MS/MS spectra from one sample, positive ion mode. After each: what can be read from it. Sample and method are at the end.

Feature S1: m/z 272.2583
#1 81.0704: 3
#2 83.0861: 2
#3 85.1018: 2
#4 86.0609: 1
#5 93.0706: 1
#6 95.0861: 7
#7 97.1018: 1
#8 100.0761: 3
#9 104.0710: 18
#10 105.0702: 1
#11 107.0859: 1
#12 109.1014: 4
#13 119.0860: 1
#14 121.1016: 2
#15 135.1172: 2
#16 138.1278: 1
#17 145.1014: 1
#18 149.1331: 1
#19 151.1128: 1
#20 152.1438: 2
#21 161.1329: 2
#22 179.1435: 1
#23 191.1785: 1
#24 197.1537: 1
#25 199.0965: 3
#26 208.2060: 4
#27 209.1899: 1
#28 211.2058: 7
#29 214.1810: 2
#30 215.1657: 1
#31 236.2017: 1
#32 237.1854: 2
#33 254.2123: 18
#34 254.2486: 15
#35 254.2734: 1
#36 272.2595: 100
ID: The ion is C16H34NO2+. Eluted at 531 s.
Peak assignments: 272.2595: C16H34NO2+ precursor; 254.2486: C16H32NO+; 214.1810: C12H24NO2+; 211.2058: C14H27O+; 209.1899: C14H25O+; 208.2060: C14H26N+; 149.1331: C11H17+; 138.1278: C9H16N+; 135.1172: C10H15+; 119.0860: C9H11+; 109.1014: C8H13+; 107.0859: C8H11+; 105.0702: C8H9+; 104.0710: C4H10NO2+; 100.0761: C5H10NO+; 97.1018: C7H13+; 95.0861: C7H11+; 93.0706: C7H9+; 86.0609: C4H8NO+; 85.1018: C6H13+; 83.0861: C6H11+; 81.0704: C6H9+

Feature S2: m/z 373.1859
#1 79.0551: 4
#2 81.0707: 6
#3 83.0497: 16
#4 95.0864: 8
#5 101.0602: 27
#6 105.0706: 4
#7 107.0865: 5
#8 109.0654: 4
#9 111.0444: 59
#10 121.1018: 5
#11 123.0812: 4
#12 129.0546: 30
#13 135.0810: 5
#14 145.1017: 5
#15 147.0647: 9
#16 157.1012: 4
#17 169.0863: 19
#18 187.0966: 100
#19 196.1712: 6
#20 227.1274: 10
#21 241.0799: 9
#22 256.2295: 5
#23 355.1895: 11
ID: The ion is C18H29O8+. Eluted at 525 s.
Peak assignments: 187.0966: C9H15O4+; 169.0863: C9H13O3+; 157.1012: C12H13+; 147.0647: C6H11O4+; 145.1017: C11H13+; 135.0810: C9H11O+; 129.0546: C6H9O3+; 123.0812: C8H11O+; 111.0444: C6H7O2+; 109.0654: C7H9O+; 107.0865: C8H11+; 105.0706: C8H9+; 101.0602: C5H9O2+; 95.0864: C7H11+; 83.0497: C5H7O+; 81.0707: C6H9+; 79.0551: C6H7+

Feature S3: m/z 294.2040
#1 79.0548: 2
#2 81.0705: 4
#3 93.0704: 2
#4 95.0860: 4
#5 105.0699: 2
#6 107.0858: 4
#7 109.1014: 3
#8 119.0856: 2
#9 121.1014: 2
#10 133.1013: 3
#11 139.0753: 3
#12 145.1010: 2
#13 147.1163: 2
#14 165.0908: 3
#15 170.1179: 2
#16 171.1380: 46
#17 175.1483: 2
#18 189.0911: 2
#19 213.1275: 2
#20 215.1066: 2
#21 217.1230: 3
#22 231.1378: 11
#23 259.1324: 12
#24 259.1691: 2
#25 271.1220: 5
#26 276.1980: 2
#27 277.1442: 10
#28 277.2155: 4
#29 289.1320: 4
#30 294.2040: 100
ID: C15H29NNaO3+; most likely C15H29NO3 as [M+Na]+. No structure assigned. This ion alone may not settle the call. Eluted at 524 s.
Peak assignments: 294.2040: C15H29NNaO3+ precursor; 175.1483: C13H19+; 171.1380: C10H19O2+; 170.1179: C9H16NO2+; 147.1163: C11H15+; 145.1010: C11H13+; 139.0753: C8H11O2+; 133.1013: C10H13+; 119.0856: C9H11+; 109.1014: C8H13+; 107.0858: C8H11+; 105.0699: C8H9+; 95.0860: C7H11+; 93.0704: C7H9+; 81.0705: C6H9+; 79.0548: C6H7+

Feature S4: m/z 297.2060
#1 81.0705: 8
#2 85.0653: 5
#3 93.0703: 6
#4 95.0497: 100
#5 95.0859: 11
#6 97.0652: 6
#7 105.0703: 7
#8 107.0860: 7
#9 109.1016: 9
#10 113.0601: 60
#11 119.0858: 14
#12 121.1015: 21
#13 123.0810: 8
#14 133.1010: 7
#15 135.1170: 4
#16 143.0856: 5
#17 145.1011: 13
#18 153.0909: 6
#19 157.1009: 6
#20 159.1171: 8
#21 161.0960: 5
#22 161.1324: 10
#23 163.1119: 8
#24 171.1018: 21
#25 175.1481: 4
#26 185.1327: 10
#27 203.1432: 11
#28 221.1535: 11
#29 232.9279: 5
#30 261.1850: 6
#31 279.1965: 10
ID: The ion is C17H29O4+. Eluted at 539 s.
Peak assignments: 279.1965: C17H27O3+; 261.1850: C17H25O2+; 221.1535: C14H21O2+; 203.1432: C14H19O+; 185.1327: C14H17+; 175.1481: C13H19+; 171.1018: C9H15O3+; 163.1119: C11H15O+; 161.1324: C12H17+; 161.0960: C11H13O+; 159.1171: C12H15+; 157.1009: C12H13+; 153.0909: C9H13O2+; 145.1011: C11H13+; 143.0856: C11H11+; 135.1170: C10H15+; 133.1010: C10H13+; 123.0810: C8H11O+; 119.0858: C9H11+; 113.0601: C6H9O2+; 109.1016: C8H13+; 107.0860: C8H11+; 105.0703: C8H9+; 97.0652: C6H9O+; 95.0859: C7H11+; 95.0497: C6H7O+; 93.0703: C7H9+; 85.0653: C5H9O+; 81.0705: C6H9+

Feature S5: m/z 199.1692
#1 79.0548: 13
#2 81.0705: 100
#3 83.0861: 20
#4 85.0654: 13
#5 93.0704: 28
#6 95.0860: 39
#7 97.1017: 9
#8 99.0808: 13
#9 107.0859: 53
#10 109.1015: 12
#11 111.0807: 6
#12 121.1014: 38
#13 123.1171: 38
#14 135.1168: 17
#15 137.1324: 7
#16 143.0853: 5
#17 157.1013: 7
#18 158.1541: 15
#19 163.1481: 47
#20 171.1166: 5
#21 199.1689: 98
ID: The ion is C12H23O2+. Eluted at 504 s.
Peak assignments: 199.1689: C12H23O2+ precursor; 163.1481: C12H19+; 137.1324: C10H17+; 135.1168: C10H15+; 123.1171: C9H15+; 111.0807: C7H11O+; 109.1015: C8H13+; 107.0859: C8H11+; 99.0808: C6H11O+; 97.1017: C7H13+; 95.0860: C7H11+; 93.0704: C7H9+; 85.0654: C5H9O+; 83.0861: C6H11+; 81.0705: C6H9+; 79.0548: C6H7+

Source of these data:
Source given for the study: environmental samples
MS platform: Q Exactive
Preparation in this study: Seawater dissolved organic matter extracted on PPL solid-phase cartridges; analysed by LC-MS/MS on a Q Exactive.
Setting: coastal survey (MBHUI)
Material: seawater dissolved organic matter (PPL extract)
Extract: PPL solid phase extraction
Dataset: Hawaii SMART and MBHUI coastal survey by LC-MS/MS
Tags: DOM, Hawaii, Non-targeted LC-MS/MS
MassIVE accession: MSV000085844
